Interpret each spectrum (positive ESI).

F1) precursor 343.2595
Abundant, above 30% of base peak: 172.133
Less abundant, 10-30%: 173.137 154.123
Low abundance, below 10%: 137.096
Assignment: Ion formula C18H35N2O4+; adduct and structure open. Likely class: Carboxylic acids and derivatives. (p = 1.00). Retention 1.1 min.
Fragment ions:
  137.096 = C9H13O+
  154.123 = C9H16NO+
  172.133 = C9H18NO2+

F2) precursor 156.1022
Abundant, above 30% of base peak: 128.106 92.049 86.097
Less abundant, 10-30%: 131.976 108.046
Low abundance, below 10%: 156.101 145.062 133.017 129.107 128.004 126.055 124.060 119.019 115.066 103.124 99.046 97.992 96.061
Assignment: Ion formula C8H14NO2+; adduct and structure open. This ion alone may not settle the call. (p = 0.96). Retention 2.4 min.
Fragment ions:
  86.097 = C5H12N+
  92.049 = C6H6N+
  126.055 = C6H8NO2+
  156.101 = C8H14NO2+ precursor

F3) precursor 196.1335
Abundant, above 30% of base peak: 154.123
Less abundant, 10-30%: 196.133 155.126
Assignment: Ion formula C11H18NO2+; adduct and structure open. (p = 0.97). Retention 3.0 min.
Fragment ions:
  154.123 = C9H16NO+
  196.133 = C11H18NO2+ precursor

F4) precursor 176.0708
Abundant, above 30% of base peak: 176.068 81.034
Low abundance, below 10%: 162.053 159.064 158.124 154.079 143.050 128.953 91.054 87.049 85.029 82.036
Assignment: Ion formula C10H10NO2+; adduct and structure open. (p = 0.96). Retention 0.8 min.
Fragment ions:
  81.034 = C5H5O+
  85.029 = C4H5O2+
  91.054 = C7H7+

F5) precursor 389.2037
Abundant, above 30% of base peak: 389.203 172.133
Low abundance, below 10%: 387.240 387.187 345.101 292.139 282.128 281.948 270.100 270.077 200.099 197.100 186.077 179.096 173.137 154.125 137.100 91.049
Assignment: No annotation. Retention 1.8 min.

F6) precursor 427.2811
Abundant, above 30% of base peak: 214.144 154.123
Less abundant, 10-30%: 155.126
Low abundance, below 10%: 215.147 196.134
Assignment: Ion formula C22H39N2O6+; adduct and structure open. (p = 0.99). Retention 3.0 min.
Fragment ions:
  154.123 = C9H16NO+
  196.134 = C11H18NO2+
  214.144 = C11H20NO3+

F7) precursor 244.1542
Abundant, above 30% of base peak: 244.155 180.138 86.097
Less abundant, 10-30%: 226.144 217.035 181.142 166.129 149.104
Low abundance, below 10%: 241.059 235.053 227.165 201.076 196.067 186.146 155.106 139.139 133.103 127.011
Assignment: Ion formula C12H22NO4+; adduct and structure open. Likely class: Carboxylic acids and derivatives. (p = 0.96). Retention 2.0 min.
Fragment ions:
  86.097 = C5H12N+
  155.106 = C9H15O2+
  180.138 = C11H18NO+
  226.144 = C12H20NO3+
  244.155 = C12H22NO4+ precursor

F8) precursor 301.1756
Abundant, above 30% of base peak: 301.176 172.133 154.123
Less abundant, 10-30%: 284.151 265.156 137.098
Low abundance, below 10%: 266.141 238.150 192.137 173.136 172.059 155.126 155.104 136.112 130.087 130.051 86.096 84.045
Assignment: Likely formula C14H24N2O5 ([M+H]+, ion C14H25N2O5+). Likely class: Carboxylic acids and derivatives. (p = 0.96). Retention 2.4 min.
Possible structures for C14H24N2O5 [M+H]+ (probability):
  NC(CCC(=O)NCC1(CC(=O)O)CCCCC1)C(=O)O (in silico) 22%
  not listed 78%
Fragment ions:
  84.045 = C4H6NO+
  86.096 = C5H12N+
  130.051 = C5H8NO3+
  130.087 = C6H12NO2+
  136.112 = C9H14N+
  154.123 = C9H16NO+
  172.133 = C9H18NO2+
  265.156 = C14H21N2O3+
  284.151 = C14H22NO5+
  301.176 = C14H25N2O5+ precursor

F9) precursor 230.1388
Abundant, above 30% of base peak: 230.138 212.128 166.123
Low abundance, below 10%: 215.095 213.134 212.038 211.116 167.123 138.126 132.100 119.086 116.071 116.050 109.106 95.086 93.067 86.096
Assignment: Likely formula C11H19NO4 ([M+H]+, ion C11H20NO4+). Likely class: Carboxylic acids and derivatives. (p = 0.93). Retention 1.9 min.
Possible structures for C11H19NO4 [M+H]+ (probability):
  O=C(O)CNCC1(CC(=O)O)CCCCC1 (in silico) 13%
  CCCCCCC(=CC(=O)O)NCC(=O)O (in silico) 3%
  not listed 84%
Fragment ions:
  86.096 = C5H12N+
  95.086 = C7H11+
  116.050 = C8H6N+
  116.071 = C5H10NO2+
  119.086 = C9H11+
  166.123 = C10H16NO+
  212.128 = C11H18NO3+
  230.138 = C11H20NO4+ precursor

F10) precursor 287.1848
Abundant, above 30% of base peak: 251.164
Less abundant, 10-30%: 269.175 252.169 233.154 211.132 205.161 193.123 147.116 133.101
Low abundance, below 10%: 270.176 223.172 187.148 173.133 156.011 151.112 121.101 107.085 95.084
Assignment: Likely formula C15H26O5 ([M+H]+, ion C15H27O5+). (p = 0.95). Retention 2.7 min.
Fragment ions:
  107.085 = C8H11+
  121.101 = C9H13+
  133.101 = C10H13+
  147.116 = C11H15+
  151.112 = C10H15O+
  173.133 = C13H17+
  187.148 = C14H19+
  193.123 = C12H17O2+
  211.132 = C12H19O3+
  233.154 = C15H21O2+
  251.164 = C15H23O3+
  269.175 = C15H25O4+

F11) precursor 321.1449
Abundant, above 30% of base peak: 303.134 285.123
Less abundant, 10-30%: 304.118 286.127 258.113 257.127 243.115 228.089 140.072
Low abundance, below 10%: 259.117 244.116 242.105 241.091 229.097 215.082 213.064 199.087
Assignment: Likely formula C16H20N2O5 ([M+H]+, ion C16H21N2O5+). (p = 0.87). Retention 3.1 min.
Fragment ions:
  199.087 = C12H11N2O+
  215.082 = C12H11N2O2+
  228.089 = C13H12N2O2+•
  229.097 = C13H13N2O2+
  257.127 = C12H19NO5+•
  258.113 = C15H16NO3+
  285.123 = C16H17N2O3+
  303.134 = C16H19N2O4+
  304.118 = C16H18NO5+

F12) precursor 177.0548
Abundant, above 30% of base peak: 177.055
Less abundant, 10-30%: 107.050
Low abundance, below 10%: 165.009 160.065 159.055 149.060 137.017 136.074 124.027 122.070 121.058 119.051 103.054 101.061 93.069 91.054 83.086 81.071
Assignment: Likely formula C10H8O3 ([M+H]+, ion C10H9O3+). (p = 0.91). Retention 2.9 min.
Possible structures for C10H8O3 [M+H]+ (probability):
  7-hydroxy-2-(hydroxymethylidene)-3H-inden-1-one, O=C1C(=CO)Cc2cccc(O)c21 16%
  4-(1,3-dioxol-2-yl)benzaldehyde, O=Cc1ccc(C2OC=CO2)cc1 3%
  not listed 81%
Fragment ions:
  91.054 = C7H7+
  103.054 = C8H7+
  107.050 = C7H7O+
  149.060 = C9H9O2+
  177.055 = C10H9O3+ precursor

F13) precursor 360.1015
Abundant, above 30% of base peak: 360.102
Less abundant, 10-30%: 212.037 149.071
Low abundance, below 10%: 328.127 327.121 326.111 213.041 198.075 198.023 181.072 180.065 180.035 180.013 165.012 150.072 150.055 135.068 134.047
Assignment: Formula C17H17N3O4S, ion [M+H]+. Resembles Omeprazole sulfide 5-carboxylic acid (COc1ccc2[nH]c(SCc3ncc(C(=O)O)c(OC)c3C)nc2c1) but not peak for peak; possibly an isomer. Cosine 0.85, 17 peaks. Retention 2.8 min.
Fragment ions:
  134.047 = C7H6N2O+•
  135.068 = C8H9NO+•
  149.071 = C8H9N2O+
  150.055 = C8H8NO2+
  165.012 = C7H5N2OS+
  180.035 = C8H8N2OS+•
  180.065 = C9H10NO3+
  212.037 = C9H10NO3S+
  327.121 = C17H17N3O4+•
  360.102 = C17H18N3O4S+ precursor

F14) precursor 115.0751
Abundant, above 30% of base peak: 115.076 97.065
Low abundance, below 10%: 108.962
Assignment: Likely formula C6H10O2 ([M+H]+, ion C6H11O2+). (p = 0.95). Retention 1.1 min.
Possible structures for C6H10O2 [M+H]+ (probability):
  2-Hexenoic acid, CCCC=CC(=O)O 24%
  Cyclopentanecarboxylic acid, O=C(O)C1CCCC1 4%
  Hexane-2,5-dione, CC(=O)CCC(C)=O 3%
  not listed 69%
Fragment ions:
  97.065 = C6H9O+
  115.076 = C6H11O2+ precursor

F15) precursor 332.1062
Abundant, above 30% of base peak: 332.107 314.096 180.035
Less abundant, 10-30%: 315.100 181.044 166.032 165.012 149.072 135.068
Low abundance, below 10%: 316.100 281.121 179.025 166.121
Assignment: Likely formula C16H17N3O3S ([M+H]+, ion C16H18N3O3S+). Likely class: Benzimidazoles. (p = 0.96). Retention 2.5 min.
Possible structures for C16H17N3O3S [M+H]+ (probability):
  COc1ccc2nc(SCc3[nH]cc(C)c(=O)c3CO)[nH]c2c1 (in silico) 16%
  COc1ccc2nc(S(=O)Cc3[nH]cc(C)c(=O)c3C)[nH]c2c1 5%
  not listed 79%
Fragment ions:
  135.068 = C8H9NO+•
  149.072 = C8H9N2O+
  165.012 = C7H5N2OS+
  166.032 = C8H8NOS+
  180.035 = C8H8N2OS+•
  181.044 = C8H9N2OS+
  314.096 = C16H16N3O2S+
  332.107 = C16H18N3O3S+ precursor

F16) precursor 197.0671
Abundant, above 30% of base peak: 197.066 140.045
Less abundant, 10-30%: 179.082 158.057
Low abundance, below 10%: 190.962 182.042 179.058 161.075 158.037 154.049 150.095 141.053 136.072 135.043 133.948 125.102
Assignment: Likely formula C7H8N4O3 ([M+H]+, ion C7H9N4O3+). (p = 0.93). Retention 1.4 min.
Possible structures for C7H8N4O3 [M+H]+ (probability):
  1,7-dimethyluric acid, Cn1c(=O)[nH]c2[nH]c(=O)n(C)c2c1=O 39%
  1,9-dimethyluric acid, Cn1c(=O)[nH]c2c([nH]c(=O)n2C)c1=O 6%
  COc1nc2[nH]c(O)nc2c(=O)n1C (in silico) 5%
  not listed 50%
Fragment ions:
  135.043 = C6H5N3O+•
  140.045 = C5H6N3O2+
  141.053 = C5H7N3O2+•
  158.057 = C5H8N3O3+
  197.066 = C7H9N4O3+ precursor

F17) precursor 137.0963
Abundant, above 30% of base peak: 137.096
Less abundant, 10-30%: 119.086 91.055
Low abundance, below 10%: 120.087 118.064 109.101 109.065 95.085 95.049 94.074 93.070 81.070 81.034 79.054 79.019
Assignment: Ion formula C9H13O+; adduct and structure open. Possibly formed in the source. (p = 1.00). Retention 1.1 min.
Fragment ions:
  79.019 = C5H3O+
  79.054 = C6H7+
  81.034 = C5H5O+
  81.070 = C6H9+
  91.055 = C7H7+
  93.070 = C7H9+
  95.049 = C6H7O+
  95.085 = C7H11+
  109.065 = C7H9O+
  109.101 = C8H13+
  119.086 = C9H11+
  137.096 = C9H13O+ precursor

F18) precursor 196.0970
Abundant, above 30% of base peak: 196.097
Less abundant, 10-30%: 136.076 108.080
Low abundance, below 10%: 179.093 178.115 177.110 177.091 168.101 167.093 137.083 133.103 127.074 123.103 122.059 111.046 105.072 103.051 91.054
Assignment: Ion formula C10H14NO3+; adduct and structure open. (p = 0.99). Retention 2.7 min.
Fragment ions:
  91.054 = C7H7+
  108.080 = C7H10N+
  136.076 = C8H10NO+
  137.083 = C8H11NO+•
  196.097 = C10H14NO3+ precursor

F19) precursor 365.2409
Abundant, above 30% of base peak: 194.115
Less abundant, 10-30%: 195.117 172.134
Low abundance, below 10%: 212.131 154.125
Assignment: Ion formula C18H34N2NaO4+; adduct and structure open. Likely class: Carboxylic acids and derivatives. (p = 0.98). Retention 1.1 min.
Fragment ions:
  172.134 = C9H18NO2+
  194.115 = C9H17NNaO2+

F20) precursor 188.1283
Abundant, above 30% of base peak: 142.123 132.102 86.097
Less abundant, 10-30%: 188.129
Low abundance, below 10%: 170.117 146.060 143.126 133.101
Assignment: Likely formula C9H17NO3 ([M+H]+, ion C9H18NO3+). Likely class: Carboxylic acids and derivatives. (p = 0.96). Retention 2.8 min.
Possible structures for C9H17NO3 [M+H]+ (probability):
  4-methyl-2-(propanoylamino)pentanoic acid, CCC(=O)NC(CC(C)C)C(=O)O 21%
  not listed 79%
Fragment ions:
  86.097 = C5H12N+
  132.102 = C6H14NO2+
  142.123 = C8H16NO+
  170.117 = C9H16NO2+
  188.129 = C9H18NO3+ precursor

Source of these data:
Species: Homo sapiens
Acquired on: maXis impact HD
Study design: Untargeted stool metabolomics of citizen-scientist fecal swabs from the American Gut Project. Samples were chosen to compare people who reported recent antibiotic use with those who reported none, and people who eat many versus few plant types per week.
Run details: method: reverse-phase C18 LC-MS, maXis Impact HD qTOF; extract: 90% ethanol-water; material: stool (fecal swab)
Title: American Gut Phase 1 - Metabolomics
Accession: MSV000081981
